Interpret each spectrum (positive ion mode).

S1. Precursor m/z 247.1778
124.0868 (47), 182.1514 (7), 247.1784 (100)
[M+Na]+ of C13H24N2O: Dicyclohexylurea, O=C(NC1CCCCC1)NC1CCCCC1. Likely class: Organic carbonic acids and derivatives. Another ion of the same compound would help confirm this. RT 4.8 min.
Peak formulas, by exact mass: m/z 182.1514 C9H21NNaO+ loss of C4H3N; m/z 247.1784 C13H24N2NaO+ precursor

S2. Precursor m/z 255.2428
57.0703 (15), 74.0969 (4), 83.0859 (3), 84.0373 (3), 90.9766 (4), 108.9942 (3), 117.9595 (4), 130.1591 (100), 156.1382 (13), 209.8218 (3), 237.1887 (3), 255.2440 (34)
Likely formula C15H30N2O ([M+H]+, ion C15H31N2O+). Likely class: Organic carbonic acids and derivatives. RT 6.3 min.
Peak formulas, by exact mass: m/z 57.0703 C4H9+ loss of C11H22N2O; m/z 130.1591 C8H20N+ loss of C7H11NO; m/z 156.1382 C9H18NO+ loss of C6H13N; m/z 255.2440 C15H31N2O+ precursor
Chance of each structure for C15H30N2O [M+H]+: 1,1-dibutyl-3-cyclohexylurea, CCCCN(CCCC)C(=O)NC1CCCCC1 (0.32); 3-cyclohexyl-1,1-bis(2-methylpropyl)urea, CC(C)CN(CC(C)C)C(=O)NC1CCCCC1 (0.17); none of these (0.51)

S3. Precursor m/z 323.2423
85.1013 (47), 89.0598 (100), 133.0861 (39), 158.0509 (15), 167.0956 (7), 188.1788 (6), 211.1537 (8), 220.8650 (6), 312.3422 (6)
Likely formula C16H34O6 ([M+H]+, ion C16H35O6+). Likely class: Organooxygen compounds. RT 4.6 min.
Peak formulas, by exact mass: m/z 85.1013 C6H13+; m/z 89.0598 C4H9O2+; m/z 133.0861 C6H13O3+ loss of C10H22O3
Chance of each structure for C16H34O6 [M+H]+: 2-[2-[2-[2-(2-hexoxyethoxy)ethoxy]ethoxy]ethoxy]ethanol, CCCCCCOCCOCCOCCOCCOCCO (0.49); CC(C)CCCOCCOCCOCCOCCOCCO (0.13); CCC(C)CCOCCOCCOCCOCCOCCO (0.10); none of these (0.28)

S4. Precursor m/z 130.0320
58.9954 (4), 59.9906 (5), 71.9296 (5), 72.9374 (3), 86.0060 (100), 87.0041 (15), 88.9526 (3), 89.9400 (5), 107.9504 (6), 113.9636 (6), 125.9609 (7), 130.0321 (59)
The ion is C5H8NOS+. RT 5.2 min.
Peak formulas, by exact mass: m/z 58.9954 C2H3S+ loss of C3H5NO; m/z 59.9906 CH2NS+ loss of C4H6O; m/z 86.0060 C3H4NS+ loss of C2H4O; m/z 130.0321 C5H8NOS+ precursor

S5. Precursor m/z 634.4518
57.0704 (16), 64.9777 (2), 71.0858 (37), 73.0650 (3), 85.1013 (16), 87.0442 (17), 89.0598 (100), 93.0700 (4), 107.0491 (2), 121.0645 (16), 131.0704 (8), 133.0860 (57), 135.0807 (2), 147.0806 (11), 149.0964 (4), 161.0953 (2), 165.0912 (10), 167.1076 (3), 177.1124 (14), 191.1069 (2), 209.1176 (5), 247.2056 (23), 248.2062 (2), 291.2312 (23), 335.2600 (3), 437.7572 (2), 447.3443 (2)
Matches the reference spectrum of Nonoxynol-9. Formula C33H60O10, ion [M+NH4]+, structure CCCCCCCCCc1ccc(OCCOCCOCCOCCOCCOCCOCCOCCOCCO)cc1. Compound class: Phenol ethers. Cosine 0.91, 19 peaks. RT 6.8 min.
Peak formulas, by exact mass: m/z 57.0704 C4H9+ (*CCCC); m/z 71.0858 C5H11+ (*CCCCC); m/z 85.1013 C6H13+ (*CCCCCC); m/z 87.0442 C4H7O2+; m/z 89.0598 C4H9O2+ (*CCOCCO); m/z 93.0700 C7H9+; m/z 121.0645 C8H9O+; m/z 131.0704 C6H11O3+; m/z 133.0860 C6H13O3+ (*CCOCCOCCO); m/z 135.0807 C9H11O+; m/z 147.0806 C10H11O+; m/z 149.0964 C10H13O+; m/z 165.0912 C10H13O2+; m/z 177.1124 C8H17O4+ (*CCOCCOCCOCCO); m/z 191.1069 C12H15O2+; m/z 209.1176 C12H17O3+; m/z 247.2056 C17H27O+ (*CCOc1ccc(CCCCCCCCC)cc1); m/z 291.2312 C19H31O2+ (*CCOCCOc1ccc(CCCCCCCCC)cc1)

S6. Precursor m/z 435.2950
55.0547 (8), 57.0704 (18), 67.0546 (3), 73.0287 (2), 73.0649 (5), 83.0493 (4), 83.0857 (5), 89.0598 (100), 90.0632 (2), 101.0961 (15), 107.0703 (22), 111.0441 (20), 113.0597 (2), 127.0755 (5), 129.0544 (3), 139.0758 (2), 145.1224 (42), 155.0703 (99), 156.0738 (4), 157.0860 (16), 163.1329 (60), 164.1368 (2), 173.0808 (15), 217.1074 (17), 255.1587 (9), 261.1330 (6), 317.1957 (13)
Neutral formula C22H42O8 ([M+H]+); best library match Bis[2-(2-butoxyethoxy)ethyl] hexandioate, SMILES C(COCCOCCCC)OC(=O)CCCCC(=O)OCCOCCOCCCC. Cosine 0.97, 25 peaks. RT 6.4 min.
Peak formulas, by exact mass: m/z 55.0547 C4H7+; m/z 57.0704 C4H9+ (*CCCC); m/z 67.0546 C5H7+; m/z 73.0287 C3H5O2+; m/z 73.0649 C4H9O+ (*OCCCC); m/z 83.0493 C5H7O+; m/z 83.0857 C6H11+; m/z 89.0598 C4H9O2+; m/z 101.0961 C6H13O+ (*CCOCCCC); m/z 107.0703 C4H11O3+; m/z 111.0441 C6H7O2+; m/z 113.0597 C6H9O2+; m/z 127.0755 C7H11O2+; m/z 129.0544 C6H9O3+; m/z 139.0758 C8H11O2+; m/z 145.1224 C8H17O2+ (*CCOCCOCCCC); m/z 155.0703 C8H11O3+; m/z 157.0860 C8H13O3+; m/z 163.1329 C8H19O3+ (*OCCOCCOCCCC); m/z 173.0808 C8H13O4+; m/z 217.1074 C10H17O5+; m/z 261.1330 C12H21O6+ loss of C10H22O2; m/z 317.1957 C16H29O6+ (*CCOC(=O)CCCCC(=O)OCCOCCOCCCC)

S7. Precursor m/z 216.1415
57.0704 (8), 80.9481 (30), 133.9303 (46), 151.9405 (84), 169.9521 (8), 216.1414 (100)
No confident match or formula. RT 5.7 min.

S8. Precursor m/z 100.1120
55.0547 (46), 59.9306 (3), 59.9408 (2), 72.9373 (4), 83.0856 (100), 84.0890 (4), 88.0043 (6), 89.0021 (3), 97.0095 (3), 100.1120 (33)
The ion is C6H14N+. Likely class: Organonitrogen compounds. RT 0.4 min.
Peak formulas, by exact mass: m/z 55.0547 C4H7+ loss of C2H7N; m/z 83.0856 C6H11+ loss of NH3; m/z 100.1120 C6H14N+ precursor

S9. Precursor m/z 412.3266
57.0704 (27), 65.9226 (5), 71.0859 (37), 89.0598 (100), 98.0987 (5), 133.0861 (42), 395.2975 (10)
Likely formula C20H42O7 ([M+NH4]+, ion C20H46NO7+). Likely class: Organooxygen compounds. RT 5.5 min.
Peak formulas, by exact mass: m/z 57.0704 C4H9+; m/z 71.0859 C5H11+; m/z 89.0598 C4H9O2+; m/z 133.0861 C6H13O3+
Chance of each structure for C20H42O7 [M+NH4]+: CCCCCCCCOCCOCCOCCOCCOCCOCCO (0.47); CCCCC(CC)COCCOCCOCCOCCOCCOCCO (0.04); none of these (0.49)

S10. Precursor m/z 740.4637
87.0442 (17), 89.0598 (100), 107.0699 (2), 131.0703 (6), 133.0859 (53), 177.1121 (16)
[M+NH4]+ of C32H66O17: HO-PEG16-OH, OCCOCCOCCOCCOCCOCCOCCOCCOCCOCCOCCOCCOCCOCCOCCOCCO, or an isomer much like it. Likely class: Organooxygen compounds. RT 6.6 min.
Peak formulas, by exact mass: m/z 87.0442 C4H7O2+; m/z 89.0598 C4H9O2+; m/z 131.0703 C6H11O3+; m/z 133.0859 C6H13O3+; m/z 177.1121 C8H17O4+
Chance of each structure for C32H66O17 [M+NH4]+: HO-PEG16-OH, OCCOCCOCCOCCOCCOCCOCCOCCOCCOCCOCCOCCOCCOCCOCCOCCO (0.42); none of these (0.58)

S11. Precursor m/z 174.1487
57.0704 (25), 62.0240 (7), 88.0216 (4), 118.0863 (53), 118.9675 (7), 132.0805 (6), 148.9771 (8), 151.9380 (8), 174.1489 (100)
Likely formula C9H19NO2 ([M+H]+, ion C9H20NO2+). Likely class: Carboxylic acids and derivatives. RT 3.7 min.
Peak formulas, by exact mass: m/z 57.0704 C4H9+ loss of C5H11NO2; m/z 62.0240 CH4NO2+ loss of C8H16; m/z 118.0863 C5H12NO2+ loss of C4H8; m/z 174.1489 C9H20NO2+ precursor

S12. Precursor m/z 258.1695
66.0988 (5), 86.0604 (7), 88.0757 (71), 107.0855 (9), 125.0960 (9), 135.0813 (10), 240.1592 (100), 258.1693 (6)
Likely formula C13H23NO4 ([M+H]+, ion C13H24NO4+). RT 3.3 min.
Peak formulas, by exact mass: m/z 86.0604 C4H8NO+ loss of C9H16O3; m/z 88.0757 C4H10NO+ loss of C9H14O3; m/z 107.0855 C8H11+ loss of C5H13NO4; m/z 125.0960 C8H13O+ loss of C5H11NO3; m/z 135.0813 C9H11O+ loss of C4H13NO3; m/z 240.1592 C13H22NO3+ loss of H2O; m/z 258.1693 C13H24NO4+ precursor
Chance of each structure for C13H23NO4 [M+H]+: O=C(O)CCCCCCCC(=O)N1CCOCC1 (in silico) (0.20); none of these (0.80)

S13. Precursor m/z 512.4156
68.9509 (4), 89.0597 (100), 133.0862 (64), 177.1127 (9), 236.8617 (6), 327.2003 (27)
Likely formula C26H54O8 ([M+NH4]+, ion C26H58NO8+). Likely class: Organooxygen compounds. RT 6.3 min.
Peak formulas, by exact mass: m/z 89.0597 C4H9O2+; m/z 133.0862 C6H13O3+; m/z 177.1127 C8H17O4+; m/z 327.2003 C14H31O8+ loss of C12H27N
Chance of each structure for C26H54O8 [M+NH4]+: Dodecylheptaglycol, CCCCCCCCCCCCOCCOCCOCCOCCOCCOCCOCCO (0.30); CCCCCCCCCCC(C)OCCOCCOCCOCCOCCOCCOCCO (in silico) (0.05); none of these (0.65)

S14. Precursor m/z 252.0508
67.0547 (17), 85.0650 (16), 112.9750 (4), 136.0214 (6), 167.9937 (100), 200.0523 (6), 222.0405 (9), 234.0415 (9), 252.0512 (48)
Likely formula C12H13NOS2 ([M+H]+, ion C12H14NOS2+). Likely class: Benzothiazoles. RT 4.9 min.
Peak formulas, by exact mass: m/z 67.0547 C5H7+ loss of C7H7NOS2; m/z 85.0650 C5H9O+ loss of C7H5NS2; m/z 136.0214 C7H6NS+ loss of C5H8OS; m/z 167.9937 C7H6NS2+ loss of C5H8O; m/z 200.0523 C12H10NS+ loss of H4OS; m/z 222.0405 C11H12NS2+ loss of CH2O; m/z 234.0415 C12H12NS2+ loss of H2O; m/z 252.0512 C12H14NOS2+ precursor

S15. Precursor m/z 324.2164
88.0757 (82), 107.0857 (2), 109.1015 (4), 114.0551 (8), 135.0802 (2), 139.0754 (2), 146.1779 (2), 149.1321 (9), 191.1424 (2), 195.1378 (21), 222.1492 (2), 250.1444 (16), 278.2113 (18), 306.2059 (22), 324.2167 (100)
The ion is C18H30NO4+. RT 4.8 min.
Peak formulas, by exact mass: m/z 88.0757 C4H10NO+; m/z 109.1015 C8H13+; m/z 114.0551 C5H8NO2+; m/z 149.1321 C11H17+ loss of C7H13NO4; m/z 195.1378 C12H19O2+ loss of C6H11NO2; m/z 250.1444 C14H20NO3+ loss of C4H10O; m/z 278.2113 C17H28NO2+ loss of CH2O2; m/z 306.2059 C18H28NO3+ loss of H2O; m/z 324.2167 C18H30NO4+ precursor

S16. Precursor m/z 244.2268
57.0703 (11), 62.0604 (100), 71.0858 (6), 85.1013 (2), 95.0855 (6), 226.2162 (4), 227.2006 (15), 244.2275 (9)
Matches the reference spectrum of N-lauroylethanolamine. Formula C14H29NO2, ion [M+H]+, structure CCCCCCCCCCCC(=O)NCCO. Shorthand NAE 12:0. Chain isomers are possible. Belongs to Organic nitrogen compounds > Organonitrogen compounds. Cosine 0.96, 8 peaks. RT 5.7 min.
Peak formulas, by exact mass: m/z 57.0703 C4H9+ loss of C10H21NO2; m/z 62.0604 C2H8NO+ loss of C12H22O; m/z 71.0858 C5H11+ loss of C9H19NO2; m/z 95.0855 C7H11+ loss of C7H19NO2; m/z 226.2162 C14H28NO+ loss of H2O; m/z 227.2006 C14H27O2+ loss of NH3; m/z 244.2275 C14H30NO2+ precursor

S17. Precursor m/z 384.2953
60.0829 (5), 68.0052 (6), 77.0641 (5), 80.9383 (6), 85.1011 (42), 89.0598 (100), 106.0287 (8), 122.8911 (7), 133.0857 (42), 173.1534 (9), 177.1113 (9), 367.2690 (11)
Likely formula C18H38O7 ([M+NH4]+, ion C18H42NO7+). Likely class: Organooxygen compounds. RT 4.6 min.
Peak formulas, by exact mass: m/z 85.1011 C6H13+; m/z 89.0598 C4H9O2+; m/z 133.0857 C6H13O3+; m/z 173.1534 C10H21O2+; m/z 177.1113 C8H17O4+; m/z 367.2690 C18H39O7+ loss of NH3
Chance of each structure for C18H38O7 [M+NH4]+: CCCCCCOCCOCCOCCOCCOCCOCCO (0.16); CCC(C)CCOCCOCCOCCOCCOCCOCCO (0.10); CC(C)CCCOCCOCCOCCOCCOCCOCCO (in silico) (0.04); none of these (0.70)

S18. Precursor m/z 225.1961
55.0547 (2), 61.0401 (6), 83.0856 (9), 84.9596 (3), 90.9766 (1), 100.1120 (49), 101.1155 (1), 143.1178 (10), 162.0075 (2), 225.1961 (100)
[M+H]+ of C13H24N2O: Dicyclohexylurea, O=C(NC1CCCCC1)NC1CCCCC1. Likely class: Organic carbonic acids and derivatives. RT 4.8 min.
Peak formulas, by exact mass: m/z 55.0547 C4H7+ loss of C9H18N2O; m/z 83.0856 C6H11+ (*C1CCCCC1); m/z 100.1120 C6H14N+ (*NC1CCCCC1); m/z 143.1178 C7H15N2O+ (*NC(=O)NC1CCCCC1); m/z 225.1961 C13H25N2O+ precursor
Chance of each structure for C13H24N2O [M+H]+: Dicyclohexylurea, O=C(NC1CCCCC1)NC1CCCCC1 (0.98); none of these (0.02)

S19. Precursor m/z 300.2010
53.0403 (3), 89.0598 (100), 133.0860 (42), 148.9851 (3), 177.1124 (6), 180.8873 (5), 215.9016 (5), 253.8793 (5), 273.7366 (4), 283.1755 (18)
[M+NH4]+ of C12H26O7: Hexaethylene glycol, OCCOCCOCCOCCOCCOCCO. Likely class: Organooxygen compounds. RT 1.7 min.
Peak formulas, by exact mass: m/z 89.0598 C4H9O2+ (*CCOCCO); m/z 133.0860 C6H13O3+ (*CCOCCOCCO); m/z 283.1755 C12H27O7+ loss of NH3
Chance of each structure for C12H26O7 [M+NH4]+: Hexaethylene glycol, OCCOCCOCCOCCOCCOCCO (0.92); none of these (0.08)

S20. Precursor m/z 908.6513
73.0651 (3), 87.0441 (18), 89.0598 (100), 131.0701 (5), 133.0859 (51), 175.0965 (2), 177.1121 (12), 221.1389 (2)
Likely formula C44H90O17 ([M+NH4]+, ion C44H94NO17+). Likely class: Organooxygen compounds. RT 6.6 min.
Peak formulas, by exact mass: m/z 87.0441 C4H7O2+; m/z 89.0598 C4H9O2+; m/z 131.0701 C6H11O3+; m/z 133.0859 C6H13O3+; m/z 177.1121 C8H17O4+
Chance of each structure for C44H90O17 [M+NH4]+: CCCCCCCCCCCCOCCOCCOCCOCCOCCOCCOCCOCCOCCOCCOCCOCCOCCOCCOCCOCCO (0.30); none of these (0.70)

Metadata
MS platform: Q Exactive
Study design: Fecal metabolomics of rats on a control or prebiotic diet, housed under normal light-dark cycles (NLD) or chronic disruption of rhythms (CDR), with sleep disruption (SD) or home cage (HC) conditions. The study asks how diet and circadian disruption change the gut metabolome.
Run type: blank
Title: ONR Primary - Rat - fecal
Keywords: ONR, Stool, metabolomics, sleep, GNPS
